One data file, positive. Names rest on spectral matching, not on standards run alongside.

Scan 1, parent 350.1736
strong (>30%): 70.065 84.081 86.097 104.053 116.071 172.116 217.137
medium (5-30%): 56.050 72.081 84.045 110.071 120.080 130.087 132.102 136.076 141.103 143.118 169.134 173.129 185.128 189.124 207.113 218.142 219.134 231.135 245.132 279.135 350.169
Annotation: Ion C14H28N3O5S+, likely [M+H]+ of C14H27N3O5S; structure open. (p = 0.90). Retention time: 45 s.
Annotated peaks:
56.050 C3H6N+
70.065 C4H8N+
72.081 C4H10N+
84.045 C4H6NO+
84.081 C5H10N+
86.097 C5H12N+
104.053 C4H10NS+
110.071 C5H8N3+
116.071 C5H10NO2+
120.080 C8H10N+
130.087 C6H12NO2+
132.102 C6H14NO2+
136.076 C8H10NO+
141.103 C7H13N2O+
143.118 C7H15N2O+
169.134 C9H17N2O+ (C5H11NO4S lost)
172.116 C9H18NS+ (C5H10N2O5 lost)
173.129 C8H17N2O2+ (C6H11NO3S lost)
185.128 C9H17N2O2+ (C5H11NO3S lost)
189.124 C8H17N2O3+ (C6H11NO2S lost)
207.113 C11H15N2O2+ (C3H13NO3S lost)
217.137 C10H21N2OS+ (C4H7NO4 lost)
219.134 C9H19N2O4+ (C5H9NOS lost)
231.135 C10H19N2O4+ (C4H9NOS lost)
245.132 C11H21N2O2S+ (C3H7NO3 lost)

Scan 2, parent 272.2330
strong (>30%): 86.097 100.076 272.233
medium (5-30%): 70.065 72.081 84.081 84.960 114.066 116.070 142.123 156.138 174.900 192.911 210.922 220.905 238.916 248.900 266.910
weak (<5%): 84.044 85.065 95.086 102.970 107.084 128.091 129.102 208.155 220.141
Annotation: Ion formula C14H30N3O2+; adduct and structure open. (p = 0.93). Retention time: 73 s.
Annotated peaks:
70.065 C4H8N+
72.081 C4H10N+
84.081 C5H10N+ (C9H20N2O2 lost)
86.097 C5H12N+ (C9H18N2O2 lost)
100.076 C5H10NO+ (C9H20N2O lost)
114.066 C4H8N3O+ (C10H22O lost)
116.070 C5H10NO2+ (C9H20N2 lost)
142.123 C8H16NO+ (C6H14N2O lost)
156.138 C9H18NO+ (C5H12N2O lost)
272.233 C14H30N3O2+ precursor

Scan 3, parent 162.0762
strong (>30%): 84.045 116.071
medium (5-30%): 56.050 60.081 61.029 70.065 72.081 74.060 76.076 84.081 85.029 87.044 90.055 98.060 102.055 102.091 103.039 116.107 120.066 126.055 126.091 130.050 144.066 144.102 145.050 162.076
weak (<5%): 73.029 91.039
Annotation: Ion C6H12NO4+, likely [M+H]+ of C6H11NO4; structure open. (p = 0.96). Retention time: 20 s.
Ranked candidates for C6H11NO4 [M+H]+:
0.11 Glutamic acid gamma methyl ester, COC(=O)CCC(N)C(=O)O
0.06 Aminoadipate, NC(CCCC(=O)O)C(=O)O
0.83 something else
Annotated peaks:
56.050 C3H6N+ (C3H6O4 lost)
60.081 C3H10N+ (C3H2O4 lost)
61.029 C2H5O2+ (C4H7NO2 lost)
70.065 C4H8N+ (C2H4O4 lost)
72.081 C4H10N+ (C2H2O4 lost)
73.029 C3H5O2+ (C3H7NO2 lost)
74.060 C3H8NO+ (C3H4O3 lost)
76.076 C3H10NO+ (C3H2O3 lost)
84.045 C4H6NO+ (C2H6O3 lost)
84.081 C5H10N+ (CH2O4 lost)
85.029 C4H5O2+ (C2H7NO2 lost)
87.044 C4H7O2+ (C2H5NO2 lost)
90.055 C3H8NO2+ (C3H4O2 lost)
91.039 C3H7O3+ (C3H5NO lost)
98.060 C5H8NO+ (CH2O2 + H2O lost)
102.055 C4H8NO2+ (C2H4O2 lost)
103.039 C4H7O3+ (C2H5NO lost)
116.071 C5H10NO2+ (CH2O2 lost)
120.066 C4H10NO3+ (C2H2O lost)
126.055 C6H8NO2+ (2 H2O lost)
130.050 C5H8NO3+ (CH4O lost)
144.066 C6H10NO3+ (H2O lost)
145.050 C6H9O4+ (NH3 lost)
162.076 C6H12NO4+ precursor

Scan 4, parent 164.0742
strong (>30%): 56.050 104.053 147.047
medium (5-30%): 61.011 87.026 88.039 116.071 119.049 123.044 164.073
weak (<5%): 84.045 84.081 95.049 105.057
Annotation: Level 2: Methionine methyl ester | C6H13NO2S | [M+H]+ | COC(=O)C(N)CCSC. Belongs to Organic acids and derivatives > Carboxylic acids and derivatives. Retention time: 27 s.
Annotated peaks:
56.050 C3H6N+ (C3H8O2S lost)
61.011 C2H5S+ (C4H9NO2 lost)
84.045 C4H6NO+ (C2H8OS lost)
87.026 C4H7S+ (C2H7NO2 lost)
88.039 C3H6NO2+ (C3H8S lost)
104.053 C4H10NS+ (C2H4O2 lost)
116.071 C5H10NO2+ (CH4S lost)
147.047 C6H11O2S+ (NH3 lost)
164.073 C6H14NO2S+ precursor

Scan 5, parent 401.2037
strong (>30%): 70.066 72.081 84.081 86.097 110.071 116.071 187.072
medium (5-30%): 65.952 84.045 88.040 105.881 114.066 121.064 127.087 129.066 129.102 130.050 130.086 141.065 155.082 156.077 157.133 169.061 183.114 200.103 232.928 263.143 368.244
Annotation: Ion C17H29N4O7+, likely [M+H]+ of C17H28N4O7; structure open. Likely class: Carboxylic acids and derivatives. (p = 0.97). Retention time: 54 s.
Annotated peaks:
70.066 C4H8N+
72.081 C4H10N+
84.045 C4H6NO+
84.081 C5H10N+
86.097 C5H12N+
88.040 C3H6NO2+
110.071 C5H8N3+
114.066 C4H8N3O+
116.071 C5H10NO2+
121.064 C8H9O+
127.087 C6H11N2O+
129.066 C5H9N2O2+
129.102 C6H13N2O+
130.050 C5H8NO3+
130.086 C6H12NO2+
141.065 C6H9N2O2+
155.082 C7H11N2O2+
156.077 C6H10N3O2+
157.133 C8H17N2O+
169.061 C7H9N2O3+
183.114 C9H15N2O2+
187.072 C7H11N2O4+
200.103 C8H14N3O3+

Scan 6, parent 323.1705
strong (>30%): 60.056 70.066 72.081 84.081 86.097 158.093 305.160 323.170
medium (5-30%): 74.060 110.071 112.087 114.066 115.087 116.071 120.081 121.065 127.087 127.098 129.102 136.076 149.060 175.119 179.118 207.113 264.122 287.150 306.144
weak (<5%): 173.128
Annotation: Ion C15H23N4O4+, likely [M+H]+ of C15H22N4O4; structure open. Likely class: Carboxylic acids and derivatives. (p = 0.87). Retention time: 54 s.
Annotated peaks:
70.066 C4H8N+
72.081 C4H10N+
74.060 C3H8NO+
84.081 C5H10N+
86.097 C5H12N+
110.071 C5H8N3+
112.087 C5H10N3+
114.066 C4H8N3O+
115.087 C5H11N2O+
116.071 C5H10NO2+
120.081 C8H10N+
121.065 C8H9O+
127.087 C6H11N2O+ (C9H12N2O3 lost)
127.098 C5H11N4+ (C10H12O4 lost)
129.102 C6H13N2O+ (C9H10N2O3 lost)
136.076 C8H10NO+ (C7H13N3O3 lost)
149.060 C9H9O2+ (C6H14N4O2 lost)
158.093 C6H12N3O2+ (C9H11NO2 lost)
173.128 C8H17N2O2+ (C7H6N2O2 lost)
175.119 C6H15N4O2+ (C9H8O2 lost)
179.118 C10H15N2O+ (C5H8N2O3 lost)
207.113 C11H15N2O2+ (C4H8N2O2 lost)
264.122 C14H18NO4+ (CH5N3 lost)
287.150 C15H19N4O2+ (2 H2O lost)
305.160 C15H21N4O3+ (H2O lost)
306.144 C15H20N3O4+ (NH3 lost)
323.170 C15H23N4O4+ precursor

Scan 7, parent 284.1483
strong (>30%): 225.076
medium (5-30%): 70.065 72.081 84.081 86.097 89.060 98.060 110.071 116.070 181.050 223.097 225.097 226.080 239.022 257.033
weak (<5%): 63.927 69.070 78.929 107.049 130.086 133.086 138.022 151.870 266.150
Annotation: Ion C14H22NO5+, likely [M]+ of C14H22NO5; structure open. (p = 0.91). Retention time: 68 s.
Ranked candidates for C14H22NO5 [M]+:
0.21 COc1cc(C(=O)OCC[N+](C)(C)C)cc(OC)c1O (in silico)
0.79 something else
Annotated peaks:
69.070 C5H9+
70.065 C4H8N+
72.081 C4H10N+
84.081 C5H10N+
86.097 C5H12N+ (C9H10O5 lost)
89.060 C4H9O2+ (C10H13NO3 lost)
98.060 C5H8NO+ (C9H14O4 lost)
107.049 C7H7O+ (C7H15NO4 lost)
116.070 C5H10NO2+ (C9H12O3 lost)
130.086 C6H12NO2+ (C8H10O3 lost)
181.050 C9H9O4+ (C5H13NO lost)
223.097 C12H15O4+ (C2H7NO lost)
225.076 C11H13O5+ (C3H9N lost)

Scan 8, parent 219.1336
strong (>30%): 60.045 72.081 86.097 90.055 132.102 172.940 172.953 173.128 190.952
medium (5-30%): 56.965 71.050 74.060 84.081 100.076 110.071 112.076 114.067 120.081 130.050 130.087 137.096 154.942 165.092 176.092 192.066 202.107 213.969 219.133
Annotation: Ion C9H19N2O4+, likely [M+H]+ of C9H18N2O4; structure open. Likely class: Carboxylic acids and derivatives. (p = 1.00). Retention time: 54 s.
Ranked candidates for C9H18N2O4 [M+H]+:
0.11 Serylleucine, CC(C)CC(NC(=O)C(N)CO)C(=O)O
0.04 Ser-Ile, CCC(C)C(NC(=O)C(N)CO)C(=O)O
0.85 something else
Annotated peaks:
60.045 C2H6NO+ (C7H13NO3 lost)
71.050 C4H7O+ (C5H12N2O3 lost)
72.081 C4H10N+ (C5H9NO4 lost)
74.060 C3H8NO+ (C6H11NO3 lost)
84.081 C5H10N+ (C4H9NO4 lost)
86.097 C5H12N+ (C4H7NO4 lost)
90.055 C3H8NO2+ (C6H11NO2 lost)
100.076 C5H10NO+ (C4H9NO3 lost)
112.076 C6H10NO+ (C3H9NO3 lost)
120.081 C8H10N+ (CH9NO4 lost)
130.050 C5H8NO3+ (C4H11NO lost)
130.087 C6H12NO2+ (C3H7NO2 lost)
132.102 C6H14NO2+ (C3H5NO2 lost)
173.128 C8H17N2O2+ (CH2O2 lost)
176.092 C7H14NO4+ (C2H5N lost)
202.107 C9H16NO4+ (NH3 lost)
219.133 C9H19N2O4+ precursor
